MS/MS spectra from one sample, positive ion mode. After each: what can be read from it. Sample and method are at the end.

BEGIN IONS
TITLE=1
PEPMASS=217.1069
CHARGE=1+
83.0497 15 C5H7O+
83.0870 4
85.0662 3
87.0444 5 C4H7O2+
89.0247 4
89.0601 7 C4H9O2+
101.0601 11 C5H9O2+
111.0443 47 C6H7O2+
112.0476 5
127.0770 5 C7H11O2+
129.0546 17 C6H9O3+
155.0701 100 C8H11O3+
156.0759 11
157.0278 3
172.1356 6
172.9547 3
173.0808 60 C8H13O4+
174.0869 7
194.9431 10
199.0963 8 C10H15O4+
217.1062 78 C10H17O5+ (precursor)
END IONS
The ion is C10H17O5+. (p = 0.99). Observed at 199 s.

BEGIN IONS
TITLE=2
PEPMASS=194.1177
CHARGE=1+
89.0611 6
107.0495 3 C7H7O+
109.9603 3
113.9651 2
114.1293 2
131.9762 2
133.0877 2
135.0441 53 C8H7O2+
136.0475 6
141.9724 2
170.9732 3
172.9547 2
191.0589 3
194.1175 100 C11H16NO2+ (precursor)
END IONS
The ion is C11H16NO2+. (p = 0.99). Observed at 197 s.

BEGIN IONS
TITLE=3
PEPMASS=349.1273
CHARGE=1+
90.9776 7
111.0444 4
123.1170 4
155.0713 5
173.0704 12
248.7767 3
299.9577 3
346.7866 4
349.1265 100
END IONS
No confident match or formula. Observed at 221 s.

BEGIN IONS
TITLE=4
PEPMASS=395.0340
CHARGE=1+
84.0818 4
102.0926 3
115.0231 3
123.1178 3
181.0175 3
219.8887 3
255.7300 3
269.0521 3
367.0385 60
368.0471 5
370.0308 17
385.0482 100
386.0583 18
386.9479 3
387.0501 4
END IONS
No confident match or formula. Observed at 202 s.

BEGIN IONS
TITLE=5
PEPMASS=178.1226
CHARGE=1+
88.0222 3
91.0547 15 C7H7+
119.0493 50 C8H7O+
120.0528 4
121.0652 3 C8H9O+
155.9767 4
172.9529 4
174.9847 4
178.1224 100 C11H16NO+ (precursor)
END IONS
The ion is C11H16NO+. (p = 1.00). Observed at 224 s.

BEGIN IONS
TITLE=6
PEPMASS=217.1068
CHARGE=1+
83.0496 14 C5H7O+
85.0661 4
87.0445 5 C4H7O2+
89.0246 3
89.0611 6 C4H9O2+
101.0612 11 C5H9O2+
111.0443 50 C6H7O2+
111.0818 3
112.0488 4
113.0611 3
127.0769 5 C7H11O2+
129.0562 15 C6H9O3+
155.0701 100 C8H11O3+
156.0736 12
172.1333 5
172.9545 3
173.0807 59 C8H13O4+
174.0841 6
194.9427 9
198.2243 5
199.0964 8 C10H15O4+
217.1062 80 C10H17O5+ (precursor)
END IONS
The ion is C10H17O5+. (p = 0.99). Observed at 211 s.

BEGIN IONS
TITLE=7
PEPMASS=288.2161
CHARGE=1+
81.0705 11 C6H9+
84.9610 2
90.9728 1
90.9779 8
99.0819 3 C6H11O+
112.1131 2 C7H14N+
114.0927 5 C6H12NO+
123.1184 7 C9H15+
128.1434 49 C8H18N+
129.1484 6
158.1199 11 C8H16NO2+
196.1911 1
196.2086 8 C13H26N+
198.2232 1
202.0910 1
202.1099 5 C9H16NO4+
205.7879 1
220.9366 2
237.9104 2
242.2112 37 C14H28NO2+
243.2185 6
288.2166 100 C15H30NO4+ (precursor)
END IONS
The ion is C15H30NO4+. Likely class: Carboxylic acids and derivatives. (p = 1.00). Observed at 202 s.

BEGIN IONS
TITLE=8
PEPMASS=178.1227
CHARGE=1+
88.0228 3
91.0546 14 C7H7+
119.0493 49 C8H7O+
120.0528 5
121.0663 2 C8H9O+
155.9746 5
172.9529 4
174.9845 4
178.1225 100 C11H16NO+ (precursor)
END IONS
The ion is C11H16NO+. (p = 1.00). Observed at 218 s.

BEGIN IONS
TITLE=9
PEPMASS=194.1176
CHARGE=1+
79.0553 1
81.0712 4 C6H9+
89.0602 6
93.0703 3 C7H9+
95.0869 2
107.0506 3 C7H7O+
107.0872 2
109.9603 3
113.9652 2
114.1292 1
131.9759 2
133.0876 2
135.0440 53 C8H7O2+
135.1185 2
136.0474 4
142.9801 2
149.1324 3
149.9635 1
159.1187 2
170.9755 3
177.1297 2
194.1174 100 C11H16NO2+ (precursor)
END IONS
The ion is C11H16NO2+. (p = 0.99). Observed at 209 s.

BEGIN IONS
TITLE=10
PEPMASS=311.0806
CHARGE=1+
81.0710 7
84.9608 5
87.0452 6
89.0608 4
92.0507 7
103.0769 7
108.0460 17 C6H6NO+
123.1175 8
156.0115 57 C6H6NO2S+
156.0766 76 C6H10N3O2+
218.0246 7 C6H8N3O4S+
239.1520 4
245.0844 4
245.1060 13 C12H13N4O2+
248.9030 5
266.9130 6
288.9307 6
311.0803 100 C12H15N4O4S+ (precursor)
END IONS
Level 3: C12H14N4O4S | [M+H]+ | Sulfadimethoxine or isomer | COc1cc(NS(=O)(=O)c2ccc(N)cc2)nc(OC)n1 The isomer Sulfadoxine (COc1ncnc(NS(=O)(=O)c2ccc(N)cc2)c1OC) fits about as well. (Benzene and substituted derivatives). Observed at 219 s.

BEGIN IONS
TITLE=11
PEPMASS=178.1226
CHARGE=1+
88.0230 3
91.0547 14 C7H7+
92.0585 1
119.0493 49 C8H7O+
120.0542 5
121.0664 3 C8H9O+
155.9747 5
172.9535 4
174.9874 4
178.1225 100 C11H16NO+ (precursor)
END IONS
The ion is C11H16NO+. (p = 1.00). Observed at 207 s.

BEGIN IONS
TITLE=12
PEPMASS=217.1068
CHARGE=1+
83.0496 16 C5H7O+
83.0868 3
85.0662 5 C5H9O+
87.0454 4 C4H7O2+
89.0602 6 C4H9O2+
101.0612 12 C5H9O2+
111.0443 47 C6H7O2+
112.0492 3
127.0755 6 C7H11O2+
129.0547 17 C6H9O3+
155.0701 100 C8H11O3+
156.0757 11
172.1352 6
172.9549 3
173.0808 65 C8H13O4+
174.0840 7
194.9459 10
199.0995 7
217.1062 84 C10H17O5+ (precursor)
END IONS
The ion is C10H17O5+. (p = 0.99). Observed at 217 s.

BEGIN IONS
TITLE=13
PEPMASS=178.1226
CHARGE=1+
88.0229 2
91.0546 14 C7H7+
119.0493 47 C8H7O+
120.0526 5
121.0664 2 C8H9O+
155.9746 4
172.9527 4
174.9872 4
178.1224 100 C11H16NO+ (precursor)
END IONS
The ion is C11H16NO+. (p = 1.00). Observed at 213 s.

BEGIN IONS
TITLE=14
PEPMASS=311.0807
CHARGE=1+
92.0499 10 C6H6N+
108.0447 24 C6H6NO+
109.0479 2
110.0601 2 C6H8NO+
127.0501 2 C5H7N2O2+
154.0609 3 C6H8N3O2+
155.0686 4
156.0113 51 C6H6NO2S+
156.0767 69 C6H10N3O2+
157.0149 4
157.0806 5
158.0069 1
173.0583 3
218.0228 9
230.0797 3
236.0333 6
245.1032 16 C12H13N4O2+
246.1052 2
311.0804 100 C12H15N4O4S+ (precursor)
END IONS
Sulfadimethoxine, C12H14N4O4S, [M+H]+, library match (level 2). SMILES COc1cc(NS(=O)(=O)c2ccc(N)cc2)nc(OC)n1 The spectrum does not separate it from Sulfadoxine (COc1ncnc(NS(=O)(=O)c2ccc(N)cc2)c1OC). Belongs to Benzene and substituted derivatives. Observed at 206 s.

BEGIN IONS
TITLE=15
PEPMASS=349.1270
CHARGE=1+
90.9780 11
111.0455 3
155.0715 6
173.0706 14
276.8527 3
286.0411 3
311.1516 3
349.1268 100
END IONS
No annotation. Observed at 212 s.

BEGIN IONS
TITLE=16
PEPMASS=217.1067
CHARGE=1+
81.0711 3
83.0497 15 C5H7O+
83.0869 4
85.0661 4 C5H9O+
87.0455 4 C4H7O2+
89.0247 3
89.0602 8 C4H9O2+
101.0611 11 C5H9O2+
111.0443 45 C6H7O2+
112.0489 4
127.0755 5 C7H11O2+
129.0547 18 C6H9O3+
155.0701 100 C8H11O3+
156.0735 11
172.1357 6
172.9541 4
173.0807 62 C8H13O4+
174.0842 6
194.9428 10
199.0968 8 C10H15O4+
217.1062 83 C10H17O5+ (precursor)
END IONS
The ion is C10H17O5+. (p = 0.99). Observed at 222 s.

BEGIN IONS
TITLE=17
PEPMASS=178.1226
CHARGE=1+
88.0219 3
91.0547 13 C7H7+
119.0493 45 C8H7O+
120.0542 3
121.0664 3 C8H9O+
155.9747 4
172.9548 4
174.9849 5
175.0304 1
178.1225 100 C11H16NO+ (precursor)
END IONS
The ion is C11H16NO+. (p = 1.00). Observed at 201 s.

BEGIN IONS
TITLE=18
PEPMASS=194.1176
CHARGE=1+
89.0611 5
107.0506 4 C7H7O+
109.9590 3
113.9653 2
131.9759 1
133.0878 1
135.0440 52 C8H7O2+
136.0473 5
138.0566 1
141.9719 1
170.9753 2
194.1174 100 C11H16NO2+ (precursor)
END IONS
The ion is C11H16NO2+. (p = 0.99). Observed at 220 s.

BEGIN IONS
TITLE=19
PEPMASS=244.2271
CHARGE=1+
83.0861 3
114.0915 12 C6H12NO+
114.1282 1
116.1435 2
128.1434 7 C8H18N+
155.0703 1
158.1175 3 C8H16NO2+
198.2214 66 C13H28N+
199.2248 11
244.2267 100 C14H30NO2+ (precursor)
END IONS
Ion C14H30NO2+, likely [M+H]+ of C14H29NO2; structure open. Likely class: Carboxylic acids and derivatives. (p = 0.99). Observed at 208 s.

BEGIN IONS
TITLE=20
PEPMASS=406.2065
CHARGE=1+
103.0840 4
111.0456 20 C6H7O2+
146.0611 5
155.0724 95 C8H11O3+
156.0751 11
173.0806 46 C8H13O4+
217.1106 22
345.1588 5 C16H25O8+
389.1811 100 C18H29O9+
390.1911 29
END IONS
The ion is C18H32NO9+. Likely class: Carboxylic acids and derivatives. (p = 0.99). Observed at 200 s.

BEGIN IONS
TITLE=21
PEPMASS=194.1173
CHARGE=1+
89.0602 7
93.0587 2
93.0710 2
107.0494 4 C7H7O+
108.0457 2
109.9603 4
113.9641 3
114.1294 2
133.0875 3
135.0440 55 C8H7O2+
136.0491 5
141.9722 2
156.0135 3
161.0494 7
170.0526 7
170.9755 3
191.0618 3
194.1174 100 C11H16NO2+ (precursor)
END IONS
The ion is C11H16NO2+. (p = 0.99). Observed at 203 s.

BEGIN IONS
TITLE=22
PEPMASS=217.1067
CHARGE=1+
83.0497 16 C5H7O+
83.0868 4
85.0661 3
87.0453 4
89.0247 3
89.0611 8 C4H9O2+
101.0612 10 C5H9O2+
111.0443 49 C6H7O2+
112.0491 4
127.0755 5 C7H11O2+
129.0546 17 C6H9O3+
155.0701 100 C8H11O3+
156.0736 13
172.1333 7
172.9548 4
173.0808 64 C8H13O4+
174.0845 6
194.9429 10
198.2214 11
199.0966 8 C10H15O4+
199.2274 4
217.1063 79 C10H17O5+ (precursor)
END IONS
The ion is C10H17O5+. (p = 0.99). Observed at 205 s.

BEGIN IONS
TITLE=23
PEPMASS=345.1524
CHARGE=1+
150.9217 3
155.0722 20 C8H11O3+
173.0692 4
173.0831 18 C8H13O4+
202.1102 4
232.9317 4
244.8743 3
345.1521 100 C14H26NaO8+ (precursor)
END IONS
The ion is C14H26NaO8+. Likely class: Fatty Acyls. Another ion of the same compound would help confirm this. (p = 0.96). Observed at 221 s.

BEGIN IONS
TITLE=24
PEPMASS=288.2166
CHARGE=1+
81.0713 12 C6H9+
90.9780 19
99.0817 3 C6H11O+
106.9230 2
110.0724 3
112.1133 2 C7H14N+
114.0925 10 C6H12NO+
123.1182 3 C9H15+
128.1451 45 C8H18N+
129.1482 3
140.0709 3 C7H10NO2+
155.0721 5 C8H11O3+
158.1174 27 C8H16NO2+
196.2084 10 C13H26N+
202.1102 11 C9H16NO4+
208.8864 3
220.9374 5
224.0052 3
237.9102 5
242.2111 41 C14H28NO2+
243.2178 4
288.2164 100 C15H30NO4+ (precursor)
END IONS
The ion is C15H30NO4+. Likely class: Carboxylic acids and derivatives. (p = 1.00). Observed at 207 s.

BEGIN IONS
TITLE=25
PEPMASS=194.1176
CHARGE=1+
89.0601 5
93.0710 1
107.0507 2 C7H7O+
109.9588 3
113.9652 2
131.9762 1
133.0875 2
135.0440 51 C8H7O2+
136.0474 6
137.0974 1
142.9796 1
149.9631 2
170.9755 3
194.1174 100 C11H16NO2+ (precursor)
END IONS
The ion is C11H16NO2+. (p = 0.99). Observed at 214 s.

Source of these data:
Organism or sample type: Homo sapiens
Acquired on: Q Exactive
Preparation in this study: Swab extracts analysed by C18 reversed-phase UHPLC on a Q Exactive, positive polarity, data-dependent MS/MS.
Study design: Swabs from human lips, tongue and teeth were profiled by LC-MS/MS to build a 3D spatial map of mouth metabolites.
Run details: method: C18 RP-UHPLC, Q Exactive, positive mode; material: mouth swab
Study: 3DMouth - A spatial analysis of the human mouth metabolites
